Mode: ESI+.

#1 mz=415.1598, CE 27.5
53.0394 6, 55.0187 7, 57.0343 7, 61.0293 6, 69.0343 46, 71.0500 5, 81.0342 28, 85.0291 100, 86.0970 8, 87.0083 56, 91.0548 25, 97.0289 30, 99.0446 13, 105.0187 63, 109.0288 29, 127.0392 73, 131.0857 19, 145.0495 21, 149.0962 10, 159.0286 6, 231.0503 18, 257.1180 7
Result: Ion C19H27O10+, likely [M+H]+ of C19H26O10; structure open.
Ranked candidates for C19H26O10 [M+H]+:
- Cc1cc(OC2OC(COC(=O)CC(=O)O)C(O)C(O)C2O)c(C(C)C)cc1O 21%
- CC(O)C(Cc1ccccc1)OC1OC(COC(=O)CC(=O)O)C(O)C(O)C1O (in silico) 4%
- something else 75%
Peaks:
- 257.1180 C16H17O3+
- 231.0503 C9H11O7+
- 159.0286 C6H7O5+
- 149.0962 C10H13O+
- 145.0495 C6H9O4+
- 131.0857 C10H11+
- 127.0392 C6H7O3+
- 109.0288 C6H5O2+
- 105.0187 C3H5O4+
- 99.0446 C5H7O2+
- 97.0289 C5H5O2+
- 91.0548 C7H7+
- 87.0083 C3H3O3+
- 85.0291 C4H5O2+
- 81.0342 C5H5O+
- 71.0500 C4H7O+
- 69.0343 C4H5O+
- 61.0293 C2H5O2+
- 57.0343 C3H5O+
- 55.0187 C3H3O+
- 53.0394 C4H5+

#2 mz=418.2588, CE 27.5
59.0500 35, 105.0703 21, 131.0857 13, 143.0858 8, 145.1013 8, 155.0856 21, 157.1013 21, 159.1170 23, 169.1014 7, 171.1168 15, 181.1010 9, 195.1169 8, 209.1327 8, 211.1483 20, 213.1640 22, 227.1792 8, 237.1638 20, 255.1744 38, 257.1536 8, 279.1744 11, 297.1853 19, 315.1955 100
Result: Composition C24H36NO5+; not identified further.
Peaks:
- 315.1955 C20H27O3+
- 297.1853 C20H25O2+
- 257.1536 C17H21O2+
- 255.1744 C18H23O+
- 237.1638 C18H21+
- 227.1792 C17H23+
- 213.1640 C16H21+
- 211.1483 C16H19+
- 209.1327 C16H17+
- 195.1169 C15H15+
- 181.1010 C14H13+
- 171.1168 C13H15+
- 169.1014 C13H13+
- 159.1170 C12H15+
- 157.1013 C12H13+
- 155.0856 C12H11+
- 145.1013 C11H13+
- 143.0858 C11H11+
- 131.0857 C10H11+
- 105.0703 C8H9+
- 59.0500 C3H7O+

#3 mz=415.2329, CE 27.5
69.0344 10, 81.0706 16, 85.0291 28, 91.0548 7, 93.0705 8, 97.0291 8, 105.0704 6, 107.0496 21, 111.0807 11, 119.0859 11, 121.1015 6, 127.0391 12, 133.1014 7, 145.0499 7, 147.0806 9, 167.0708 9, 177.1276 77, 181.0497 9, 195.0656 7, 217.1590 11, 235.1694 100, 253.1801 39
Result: Ion C21H35O8+, likely [M+H]+ of C21H34O8; structure open. Likely class: Prenol lipids.
Peaks:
- 253.1801 C15H25O3+
- 235.1694 C15H23O2+
- 217.1590 C15H21O+
- 195.0656 C10H11O4+
- 181.0497 C9H9O4+
- 177.1276 C12H17O+
- 167.0708 C9H11O3+
- 147.0806 C10H11O+
- 145.0499 C6H9O4+
- 133.1014 C10H13+
- 127.0391 C6H7O3+
- 121.1015 C9H13+
- 119.0859 C9H11+
- 111.0807 C7H11O+
- 107.0496 C7H7O+
- 105.0704 C8H9+
- 97.0291 C5H5O2+
- 93.0705 C7H9+
- 91.0548 C7H7+
- 85.0291 C4H5O2+
- 81.0706 C6H9+
- 69.0344 C4H5O+

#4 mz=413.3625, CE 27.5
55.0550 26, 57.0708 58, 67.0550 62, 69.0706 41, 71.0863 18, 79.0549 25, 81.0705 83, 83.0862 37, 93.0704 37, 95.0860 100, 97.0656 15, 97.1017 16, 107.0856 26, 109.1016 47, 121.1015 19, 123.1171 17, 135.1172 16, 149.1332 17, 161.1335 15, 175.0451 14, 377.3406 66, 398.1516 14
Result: Ion C25H49O4+, likely [M+H]+ of C25H48O4; structure open. Likely class: Fatty Acyls.
Ranked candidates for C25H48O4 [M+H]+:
- Pentacosanedioic acid, O=C(O)CCCCCCCCCCCCCCCCCCCCCCCC(=O)O 44%
- 2,2,4-tri(propan-2-yl)hexadecanedioic acid, CC(C)C(CCCCCCCCCCCC(=O)O)CC(C(=O)O)(C(C)C)C(C)C 3%
- something else 53%
Peaks:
- 161.1335 C12H17+
- 149.1332 C11H17+
- 135.1172 C10H15+
- 123.1171 C9H15+
- 121.1015 C9H13+
- 109.1016 C8H13+
- 107.0856 C8H11+
- 97.1017 C7H13+
- 97.0656 C6H9O+
- 95.0860 C7H11+
- 93.0704 C7H9+
- 83.0862 C6H11+
- 81.0705 C6H9+
- 79.0549 C6H7+
- 71.0863 C5H11+
- 69.0706 C5H9+
- 67.0550 C5H7+
- 57.0708 C4H9+
- 55.0550 C4H7+

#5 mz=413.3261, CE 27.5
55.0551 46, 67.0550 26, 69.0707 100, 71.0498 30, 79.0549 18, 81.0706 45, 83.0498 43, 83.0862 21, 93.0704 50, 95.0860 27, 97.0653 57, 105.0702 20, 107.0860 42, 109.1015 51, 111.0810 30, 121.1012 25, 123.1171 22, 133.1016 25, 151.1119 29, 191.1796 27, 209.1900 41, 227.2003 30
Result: Ion C24H45O5+, likely [M+H]+ of C24H44O5; structure open.
Peaks:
- 227.2003 C14H27O2+
- 209.1900 C14H25O+
- 191.1796 C14H23+
- 151.1119 C10H15O+
- 133.1016 C10H13+
- 123.1171 C9H15+
- 121.1012 C9H13+
- 111.0810 C7H11O+
- 109.1015 C8H13+
- 107.0860 C8H11+
- 105.0702 C8H9+
- 97.0653 C6H9O+
- 95.0860 C7H11+
- 93.0704 C7H9+
- 83.0862 C6H11+
- 83.0498 C5H7O+
- 81.0706 C6H9+
- 79.0549 C6H7+
- 71.0498 C4H7O+
- 69.0707 C5H9+
- 67.0550 C5H7+
- 55.0551 C4H7+

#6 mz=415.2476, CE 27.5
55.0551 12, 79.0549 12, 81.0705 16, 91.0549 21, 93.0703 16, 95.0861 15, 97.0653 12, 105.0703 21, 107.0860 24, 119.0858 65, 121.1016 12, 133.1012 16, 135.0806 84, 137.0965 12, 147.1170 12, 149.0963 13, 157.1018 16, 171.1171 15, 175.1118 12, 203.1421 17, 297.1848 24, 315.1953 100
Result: Composition C25H35O5+; not identified further.
Peaks:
- 315.1953 C20H27O3+
- 297.1848 C20H25O2+
- 175.1118 C12H15O+
- 171.1171 C13H15+
- 157.1018 C12H13+
- 149.0963 C10H13O+
- 147.1170 C11H15+
- 137.0965 C9H13O+
- 135.0806 C9H11O+
- 133.1012 C10H13+
- 121.1016 C9H13+
- 119.0858 C9H11+
- 107.0860 C8H11+
- 105.0703 C8H9+
- 97.0653 C6H9O+
- 95.0861 C7H11+
- 93.0703 C7H9+
- 91.0549 C7H7+
- 81.0705 C6H9+
- 79.0549 C6H7+
- 55.0551 C4H7+

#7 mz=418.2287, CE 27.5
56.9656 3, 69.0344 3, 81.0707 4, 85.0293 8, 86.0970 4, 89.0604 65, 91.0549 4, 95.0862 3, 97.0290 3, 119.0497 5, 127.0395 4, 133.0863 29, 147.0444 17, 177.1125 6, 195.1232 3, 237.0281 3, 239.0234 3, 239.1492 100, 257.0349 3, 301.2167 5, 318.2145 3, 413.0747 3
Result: Ion C16H36NO11+, likely [M+NH4]+ of C16H32O11; structure open. Likely class: Organooxygen compounds.
Ranked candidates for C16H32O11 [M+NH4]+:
- OCCOCCOCCOCCOCCOC1OC(CO)C(O)C(O)C1O (in silico) 20%
- something else 80%
Peaks:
- 239.1492 C10H23O6+
- 177.1125 C8H17O4+
- 147.0444 C9H7O2+
- 133.0863 C6H13O3+
- 119.0497 C8H7O+
- 89.0604 C4H9O2+
- 85.0293 C4H5O2+

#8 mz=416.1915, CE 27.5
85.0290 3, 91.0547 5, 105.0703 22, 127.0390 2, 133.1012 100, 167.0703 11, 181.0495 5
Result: Ion C19H30NO9+, likely [M+NH4]+ of C19H26O9; structure open.
Ranked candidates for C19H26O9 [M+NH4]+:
- CC(C)c1ccc(COC2OC(COC(=O)CC(=O)O)C(O)C(O)C2O)cc1 (in silico) 16%
- something else 84%
Peaks:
- 181.0495 C9H9O4+
- 167.0703 C9H11O3+
- 133.1012 C10H13+
- 105.0703 C8H9+
- 91.0547 C7H7+

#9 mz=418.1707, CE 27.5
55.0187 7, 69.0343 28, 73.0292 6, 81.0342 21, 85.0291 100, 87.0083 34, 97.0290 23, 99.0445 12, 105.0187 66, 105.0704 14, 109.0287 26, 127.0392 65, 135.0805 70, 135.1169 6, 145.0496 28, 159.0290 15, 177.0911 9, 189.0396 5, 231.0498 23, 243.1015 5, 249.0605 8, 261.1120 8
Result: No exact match. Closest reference: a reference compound, Cc1cc(OC2OC(COC(=O)CC(=O)O)C(O)C(O)C2O)c(C(C)C)cc1O ([M+NH4]+ 432.1864), shifted by -14.0157 (-CH2). Formula C18H24O10, [M+NH4]+. Reads as one CH2 fewer (demethylated form or lower homolog). The formula is firmer than the structure.
Peaks:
- 231.0498 C9H11O7+
- 189.0396 C7H9O6+
- 177.0911 C11H13O2+
- 159.0290 C6H7O5+
- 145.0496 C6H9O4+
- 135.0805 C9H11O+
- 127.0392 C6H7O3+
- 109.0287 C6H5O2+
- 105.0187 C3H5O4+
- 99.0445 C5H7O2+
- 97.0290 C5H5O2+
- 87.0083 C3H3O3+
- 85.0291 C4H5O2+
- 81.0342 C5H5O+
- 73.0292 C3H5O2+
- 69.0343 C4H5O+
- 55.0187 C3H3O+

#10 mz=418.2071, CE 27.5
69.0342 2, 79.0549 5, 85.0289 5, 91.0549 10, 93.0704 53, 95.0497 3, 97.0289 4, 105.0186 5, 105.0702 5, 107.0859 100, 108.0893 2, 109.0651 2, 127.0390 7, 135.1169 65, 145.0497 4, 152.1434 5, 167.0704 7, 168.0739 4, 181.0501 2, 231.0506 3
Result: Ion C19H32NO9+, likely [M+NH4]+ of C19H28O9; structure open. Likely class: Prenol lipids.
Peaks:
- 167.0704 C9H11O3+
- 152.1434 C10H18N+
- 145.0497 C6H9O4+
- 135.1169 C10H15+
- 127.0390 C6H7O3+
- 107.0859 C8H11+
- 105.0702 C8H9+
- 105.0186 C3H5O4+
- 97.0289 C5H5O2+
- 93.0704 C7H9+
- 91.0549 C7H7+
- 85.0289 C4H5O2+
- 79.0549 C6H7+

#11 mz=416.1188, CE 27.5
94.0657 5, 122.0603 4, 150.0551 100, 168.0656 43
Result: Best ion formula, uncertain: C17H22NO11+.
Peaks:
- 168.0656 C8H10NO3+
- 150.0551 C8H8NO2+
- 122.0603 C7H8NO+
- 94.0657 C6H8N+

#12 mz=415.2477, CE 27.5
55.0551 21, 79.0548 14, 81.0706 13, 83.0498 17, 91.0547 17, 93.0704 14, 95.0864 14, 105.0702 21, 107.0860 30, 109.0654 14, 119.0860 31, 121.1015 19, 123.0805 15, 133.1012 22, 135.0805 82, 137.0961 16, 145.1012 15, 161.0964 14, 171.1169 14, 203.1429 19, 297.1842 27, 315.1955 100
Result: Composition C25H35O5+; not identified further.
Peaks:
- 315.1955 C20H27O3+
- 203.1429 C14H19O+
- 171.1169 C13H15+
- 161.0964 C11H13O+
- 145.1012 C11H13+
- 137.0961 C9H13O+
- 135.0805 C9H11O+
- 133.1012 C10H13+
- 123.0805 C8H11O+
- 121.1015 C9H13+
- 119.0860 C9H11+
- 109.0654 C7H9O+
- 107.0860 C8H11+
- 105.0702 C8H9+
- 95.0864 C7H11+
- 93.0704 C7H9+
- 91.0547 C7H7+
- 83.0498 C5H7O+
- 81.0706 C6H9+
- 79.0548 C6H7+
- 55.0551 C4H7+

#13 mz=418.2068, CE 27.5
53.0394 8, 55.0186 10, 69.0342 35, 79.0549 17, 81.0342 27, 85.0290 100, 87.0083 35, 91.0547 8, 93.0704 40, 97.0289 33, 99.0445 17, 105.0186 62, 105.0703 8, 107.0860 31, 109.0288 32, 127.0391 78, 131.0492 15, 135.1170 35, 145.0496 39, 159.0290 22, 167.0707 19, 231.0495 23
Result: Ion C19H32NO9+, likely [M+NH4]+ of C19H28O9; structure open.
Peaks:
- 231.0495 C9H11O7+
- 167.0707 C9H11O3+
- 159.0290 C6H7O5+
- 145.0496 C6H9O4+
- 135.1170 C10H15+
- 131.0492 C9H7O+
- 127.0391 C6H7O3+
- 109.0288 C6H5O2+
- 107.0860 C8H11+
- 105.0703 C8H9+
- 105.0186 C3H5O4+
- 99.0445 C5H7O2+
- 97.0289 C5H5O2+
- 93.0704 C7H9+
- 91.0547 C7H7+
- 87.0083 C3H3O3+
- 85.0290 C4H5O2+
- 81.0342 C5H5O+
- 79.0549 C6H7+
- 69.0342 C4H5O+
- 55.0186 C3H3O+
- 53.0394 C4H5+

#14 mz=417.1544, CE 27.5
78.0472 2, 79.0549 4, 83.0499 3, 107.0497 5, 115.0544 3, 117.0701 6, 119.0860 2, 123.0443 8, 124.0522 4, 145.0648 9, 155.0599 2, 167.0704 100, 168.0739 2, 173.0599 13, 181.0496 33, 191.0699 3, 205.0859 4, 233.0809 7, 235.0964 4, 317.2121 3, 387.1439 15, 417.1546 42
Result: Composition C22H25O8+; not identified further.
Ranked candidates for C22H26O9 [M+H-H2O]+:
- Ciwujiatone, COc1cc(C(=O)C2COC(c3cc(OC)c(O)c(OC)c3)C2CO)cc(OC)c1O 34%
- something else 66%
Peaks:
- 417.1546 C22H25O8+ precursor
- 387.1439 C21H23O7+
- 233.0809 C13H13O4+
- 181.0496 C9H9O4+
- 173.0599 C11H9O2+
- 167.0704 C9H11O3+
- 145.0648 C10H9O+
- 123.0443 C7H7O2+
- 117.0701 C9H9+
- 107.0497 C7H7O+

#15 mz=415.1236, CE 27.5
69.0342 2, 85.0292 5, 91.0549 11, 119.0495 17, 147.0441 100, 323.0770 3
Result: Composition C18H23O11+; not identified further.
Peaks:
- 147.0441 C9H7O2+
- 119.0495 C8H7O+
- 91.0549 C7H7+
- 85.0292 C4H5O2+

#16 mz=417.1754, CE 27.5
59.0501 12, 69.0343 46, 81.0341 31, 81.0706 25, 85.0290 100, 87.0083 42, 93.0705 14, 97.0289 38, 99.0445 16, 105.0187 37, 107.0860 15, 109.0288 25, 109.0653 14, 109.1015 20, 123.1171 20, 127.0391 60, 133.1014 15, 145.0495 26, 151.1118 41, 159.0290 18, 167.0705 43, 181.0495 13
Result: Ion C19H29O10+, likely [M+H]+ of C19H28O10; structure open.
Peaks:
- 181.0495 C9H9O4+
- 167.0705 C9H11O3+
- 159.0290 C6H7O5+
- 151.1118 C10H15O+
- 145.0495 C6H9O4+
- 133.1014 C10H13+
- 127.0391 C6H7O3+
- 123.1171 C9H15+
- 109.1015 C8H13+
- 109.0653 C7H9O+
- 109.0288 C6H5O2+
- 107.0860 C8H11+
- 105.0187 C3H5O4+
- 99.0445 C5H7O2+
- 97.0289 C5H5O2+
- 93.0705 C7H9+
- 87.0083 C3H3O3+
- 85.0290 C4H5O2+
- 81.0706 C6H9+
- 81.0341 C5H5O+
- 69.0343 C4H5O+
- 59.0501 C3H7O+

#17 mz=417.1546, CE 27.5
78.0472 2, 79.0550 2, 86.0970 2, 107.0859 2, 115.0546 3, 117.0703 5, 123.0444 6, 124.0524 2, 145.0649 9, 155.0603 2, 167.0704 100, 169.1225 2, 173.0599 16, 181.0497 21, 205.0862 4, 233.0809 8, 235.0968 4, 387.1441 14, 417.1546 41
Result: Composition C22H25O8+; not identified further. Likely class: Furanoid lignans.
Ranked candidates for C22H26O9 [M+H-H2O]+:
- Ciwujiatone, COc1cc(C(=O)C2COC(c3cc(OC)c(O)c(OC)c3)C2CO)cc(OC)c1O 34%
- something else 66%
Peaks:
- 417.1546 C22H25O8+ precursor
- 387.1441 C21H23O7+
- 233.0809 C13H13O4+
- 181.0497 C9H9O4+
- 173.0599 C11H9O2+
- 167.0704 C9H11O3+
- 145.0649 C10H9O+
- 123.0444 C7H7O2+
- 117.0703 C9H9+

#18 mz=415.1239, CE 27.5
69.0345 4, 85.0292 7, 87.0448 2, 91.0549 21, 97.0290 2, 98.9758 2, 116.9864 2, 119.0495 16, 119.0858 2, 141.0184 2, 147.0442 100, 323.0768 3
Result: Ion C18H23O11+, likely [M+H]+ of C18H22O11; structure open.
Ranked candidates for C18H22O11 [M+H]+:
- O=C(C=Cc1ccc(OC2OC(C(=O)O)C(O)C(O)C2O)cc1)OCC(O)CO (in silico) 13%
- something else 87%
Peaks:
- 147.0442 C9H7O2+
- 119.0495 C8H7O+
- 91.0549 C7H7+
- 85.0292 C4H5O2+

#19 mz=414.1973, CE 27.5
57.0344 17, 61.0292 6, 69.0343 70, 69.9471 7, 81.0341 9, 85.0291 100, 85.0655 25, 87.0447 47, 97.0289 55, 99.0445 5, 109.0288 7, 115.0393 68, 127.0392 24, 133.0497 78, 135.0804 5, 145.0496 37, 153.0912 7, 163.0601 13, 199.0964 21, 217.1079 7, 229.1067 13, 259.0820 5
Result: Ion C16H32NO11+, likely [M+NH4]+ of C16H28O11; structure open.
Peaks:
- 217.1079 C10H17O5+
- 199.0964 C10H15O4+
- 163.0601 C6H11O5+
- 153.0912 C9H13O2+
- 145.0496 C6H9O4+
- 135.0804 C9H11O+
- 133.0497 C5H9O4+
- 127.0392 C6H7O3+
- 115.0393 C5H7O3+
- 109.0288 C6H5O2+
- 99.0445 C5H7O2+
- 97.0289 C5H5O2+
- 87.0447 C4H7O2+
- 85.0655 C5H9O+
- 85.0291 C4H5O2+
- 81.0341 C5H5O+
- 69.0343 C4H5O+
- 61.0292 C2H5O2+
- 57.0344 C3H5O+

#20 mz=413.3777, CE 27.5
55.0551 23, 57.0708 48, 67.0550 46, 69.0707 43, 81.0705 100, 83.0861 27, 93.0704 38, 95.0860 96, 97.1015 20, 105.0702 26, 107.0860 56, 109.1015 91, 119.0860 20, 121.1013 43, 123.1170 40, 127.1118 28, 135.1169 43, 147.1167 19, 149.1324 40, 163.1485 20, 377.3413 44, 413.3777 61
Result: Composition C29H49O+; not identified further. Likely class: Steroids and steroid derivatives.
Peaks:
- 413.3777 C29H49O+ precursor
- 163.1485 C12H19+
- 149.1324 C11H17+
- 147.1167 C11H15+
- 135.1169 C10H15+
- 127.1118 C8H15O+
- 123.1170 C9H15+
- 121.1013 C9H13+
- 119.0860 C9H11+
- 109.1015 C8H13+
- 107.0860 C8H11+
- 105.0702 C8H9+
- 97.1015 C7H13+
- 95.0860 C7H11+
- 93.0704 C7H9+
- 83.0861 C6H11+
- 81.0705 C6H9+
- 69.0707 C5H9+
- 67.0550 C5H7+
- 57.0708 C4H9+
- 55.0551 C4H7+

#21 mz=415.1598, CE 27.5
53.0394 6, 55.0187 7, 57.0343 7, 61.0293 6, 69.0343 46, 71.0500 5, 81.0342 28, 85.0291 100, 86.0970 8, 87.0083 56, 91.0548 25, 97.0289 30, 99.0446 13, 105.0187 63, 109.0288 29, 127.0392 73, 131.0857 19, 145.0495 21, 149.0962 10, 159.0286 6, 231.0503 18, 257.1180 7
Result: Ion C19H27O10+, likely [M+H]+ of C19H26O10; structure open.
Ranked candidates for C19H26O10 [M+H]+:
- Cc1cc(OC2OC(COC(=O)CC(=O)O)C(O)C(O)C2O)c(C(C)C)cc1O 21%
- CC(O)C(Cc1ccccc1)OC1OC(COC(=O)CC(=O)O)C(O)C(O)C1O (in silico) 4%
- something else 75%
Peaks:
- 257.1180 C16H17O3+
- 231.0503 C9H11O7+
- 159.0286 C6H7O5+
- 149.0962 C10H13O+
- 145.0495 C6H9O4+
- 131.0857 C10H11+
- 127.0392 C6H7O3+
- 109.0288 C6H5O2+
- 105.0187 C3H5O4+
- 99.0446 C5H7O2+
- 97.0289 C5H5O2+
- 91.0548 C7H7+
- 87.0083 C3H3O3+
- 85.0291 C4H5O2+
- 81.0342 C5H5O+
- 71.0500 C4H7O+
- 69.0343 C4H5O+
- 61.0293 C2H5O2+
- 57.0343 C3H5O+
- 55.0187 C3H3O+
- 53.0394 C4H5+

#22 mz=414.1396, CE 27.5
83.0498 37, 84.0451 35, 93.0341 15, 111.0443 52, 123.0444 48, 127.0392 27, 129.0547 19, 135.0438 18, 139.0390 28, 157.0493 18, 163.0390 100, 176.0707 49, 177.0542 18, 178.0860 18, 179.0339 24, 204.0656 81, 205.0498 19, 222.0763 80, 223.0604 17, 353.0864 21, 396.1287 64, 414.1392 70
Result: Composition C18H24NO10+; not identified further.
Peaks:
- 414.1392 C18H24NO10+ precursor
- 396.1287 C18H22NO9+
- 353.0864 C16H17O9+
- 223.0604 C11H11O5+
- 222.0763 C11H12NO4+
- 205.0498 C11H9O4+
- 204.0656 C11H10NO3+
- 179.0339 C9H7O4+
- 178.0860 C10H12NO2+
- 177.0542 C10H9O3+
- 176.0707 C10H10NO2+
- 163.0390 C9H7O3+
- 157.0493 C7H9O4+
- 139.0390 C7H7O3+
- 135.0438 C8H7O2+
- 129.0547 C6H9O3+
- 127.0392 C6H7O3+
- 123.0444 C7H7O2+
- 111.0443 C6H7O2+
- 93.0341 C6H5O+
- 84.0451 C4H6NO+
- 83.0498 C5H7O+

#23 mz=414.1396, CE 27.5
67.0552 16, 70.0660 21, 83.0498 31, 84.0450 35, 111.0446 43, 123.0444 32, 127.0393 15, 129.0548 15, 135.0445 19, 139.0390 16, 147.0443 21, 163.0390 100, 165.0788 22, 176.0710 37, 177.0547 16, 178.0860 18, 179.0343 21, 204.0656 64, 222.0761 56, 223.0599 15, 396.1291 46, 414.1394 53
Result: Composition C18H24NO10+; not identified further.
Peaks:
- 414.1394 C18H24NO10+ precursor
- 396.1291 C18H22NO9+
- 223.0599 C11H11O5+
- 222.0761 C11H12NO4+
- 204.0656 C11H10NO3+
- 179.0343 C9H7O4+
- 178.0860 C10H12NO2+
- 177.0547 C10H9O3+
- 176.0710 C10H10NO2+
- 165.0788 C9H11NO2+•
- 163.0390 C9H7O3+
- 147.0443 C9H7O2+
- 139.0390 C7H7O3+
- 135.0445 C8H7O2+
- 129.0548 C6H9O3+
- 127.0393 C6H7O3+
- 123.0444 C7H7O2+
- 111.0446 C6H7O2+
- 84.0450 C4H6NO+
- 83.0498 C5H7O+
- 70.0660 C4H8N+
- 67.0552 C5H7+

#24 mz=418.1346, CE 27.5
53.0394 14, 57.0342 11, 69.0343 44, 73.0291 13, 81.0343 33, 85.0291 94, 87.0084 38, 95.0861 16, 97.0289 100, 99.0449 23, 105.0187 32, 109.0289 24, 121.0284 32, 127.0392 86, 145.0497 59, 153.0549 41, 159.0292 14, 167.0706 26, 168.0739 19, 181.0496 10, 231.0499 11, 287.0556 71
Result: Ion C17H24NO11+, likely [M+NH4]+ of C17H20O11; structure open.
Peaks:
- 287.0556 C15H11O6+
- 231.0499 C9H11O7+
- 181.0496 C9H9O4+
- 167.0706 C9H11O3+
- 159.0292 C6H7O5+
- 153.0549 C8H9O3+
- 145.0497 C6H9O4+
- 127.0392 C6H7O3+
- 121.0284 C7H5O2+
- 109.0289 C6H5O2+
- 105.0187 C3H5O4+
- 99.0449 C5H7O2+
- 97.0289 C5H5O2+
- 95.0861 C7H11+
- 87.0084 C3H3O3+
- 85.0291 C4H5O2+
- 81.0343 C5H5O+
- 73.0291 C3H5O2+
- 69.0343 C4H5O+
- 57.0342 C3H5O+
- 53.0394 C4H5+

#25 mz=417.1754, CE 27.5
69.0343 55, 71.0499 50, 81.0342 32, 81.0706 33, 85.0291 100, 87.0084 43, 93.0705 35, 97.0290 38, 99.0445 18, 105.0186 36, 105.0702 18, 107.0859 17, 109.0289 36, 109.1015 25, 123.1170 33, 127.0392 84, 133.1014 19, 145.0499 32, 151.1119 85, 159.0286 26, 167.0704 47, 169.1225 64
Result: Ion C19H29O10+, likely [M+H]+ of C19H28O10; structure open.
Peaks:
- 169.1225 C10H17O2+
- 167.0704 C9H11O3+
- 159.0286 C6H7O5+
- 151.1119 C10H15O+
- 145.0499 C6H9O4+
- 133.1014 C10H13+
- 127.0392 C6H7O3+
- 123.1170 C9H15+
- 109.1015 C8H13+
- 109.0289 C6H5O2+
- 107.0859 C8H11+
- 105.0702 C8H9+
- 105.0186 C3H5O4+
- 99.0445 C5H7O2+
- 97.0290 C5H5O2+
- 93.0705 C7H9+
- 87.0084 C3H3O3+
- 85.0291 C4H5O2+
- 81.0706 C6H9+
- 81.0342 C5H5O+
- 71.0499 C4H7O+
- 69.0343 C4H5O+

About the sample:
Species named by the depositors: Solidago canadensis
MS platform: Q Exactive
Dataset: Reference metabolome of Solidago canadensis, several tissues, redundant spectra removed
